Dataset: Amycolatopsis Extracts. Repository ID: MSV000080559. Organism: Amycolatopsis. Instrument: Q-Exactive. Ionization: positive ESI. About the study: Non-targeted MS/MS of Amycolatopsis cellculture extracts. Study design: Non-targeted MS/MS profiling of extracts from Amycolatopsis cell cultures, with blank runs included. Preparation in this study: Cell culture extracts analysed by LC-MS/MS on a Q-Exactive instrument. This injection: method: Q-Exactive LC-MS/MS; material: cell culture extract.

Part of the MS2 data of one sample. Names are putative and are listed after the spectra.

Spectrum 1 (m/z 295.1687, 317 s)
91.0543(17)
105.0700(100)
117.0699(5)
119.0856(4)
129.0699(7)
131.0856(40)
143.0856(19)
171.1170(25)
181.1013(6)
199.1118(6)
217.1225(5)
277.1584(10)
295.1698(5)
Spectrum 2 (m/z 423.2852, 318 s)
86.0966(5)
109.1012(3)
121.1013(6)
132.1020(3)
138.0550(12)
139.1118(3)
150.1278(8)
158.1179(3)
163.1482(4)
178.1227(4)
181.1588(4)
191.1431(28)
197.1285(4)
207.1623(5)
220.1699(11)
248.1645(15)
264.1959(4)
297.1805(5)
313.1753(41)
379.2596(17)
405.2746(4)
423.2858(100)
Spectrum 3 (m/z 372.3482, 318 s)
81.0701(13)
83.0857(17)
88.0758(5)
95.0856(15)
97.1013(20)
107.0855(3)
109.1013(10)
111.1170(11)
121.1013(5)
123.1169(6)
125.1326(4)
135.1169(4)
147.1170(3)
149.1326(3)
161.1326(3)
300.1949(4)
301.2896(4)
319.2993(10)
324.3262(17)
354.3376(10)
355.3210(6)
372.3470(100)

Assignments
1 (295.1687): Likely formula C20H22O2 ([M+H]+, ion C20H23O2+). Estimated probability 0.91.
Assigned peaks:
  295.1698 C20H23O2+ (precursor)
  277.1584 C20H21O+
  217.1225 C14H17O2+
  199.1118 C14H15O+
  181.1013 C14H13+
  171.1170 C13H15+
  143.0856 C11H11+
  131.0856 C10H11+
  129.0699 C10H9+
  119.0856 C9H11+
  117.0699 C9H9+
  105.0700 C8H9+
  91.0543 C7H7+
2 (423.2852): Likely formula C23H38N2O5 ([M+H]+, ion C23H39N2O5+).
Assigned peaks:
  423.2858 C23H39N2O5+ (precursor)
  405.2746 C23H37N2O4+
  379.2596 C21H35N2O4+
  313.1753 C15H25N2O5+
  297.1805 C15H25N2O4+
  264.1959 C16H26NO2+
  248.1645 C15H22NO2+
  220.1699 C14H22NO+
  207.1623 C13H21NO+•
  197.1285 C10H17N2O2+
  191.1431 C13H19O+
  181.1588 C12H21O+
  178.1227 C11H16NO+
  163.1482 C12H19+
  158.1179 C8H16NO2+
  150.1278 C10H16N+
  139.1118 C9H15O+
  138.0550 C7H8NO2+
  132.1020 C6H14NO2+
  121.1013 C9H13+
  109.1012 C8H13+
  86.0966 C5H12N+
3 (372.3482): Ion formula C22H46NO3+; adduct and structure open.
Assigned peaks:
  372.3470 C22H46NO3+ (precursor)
  355.3210 C22H43O3+
  354.3376 C22H44NO2+
  324.3262 C21H42NO+
  319.2993 C22H39O+
  301.2896 C22H37+
  161.1326 C12H17+
  149.1326 C11H17+
  147.1170 C11H15+
  135.1169 C10H15+
  125.1326 C9H17+
  123.1169 C9H15+
  121.1013 C9H13+
  111.1170 C8H15+
  109.1013 C8H13+
  107.0855 C8H11+
  97.1013 C7H13+
  95.0856 C7H11+
  88.0758 C4H10NO+
  83.0857 C6H11+
  81.0701 C6H9+
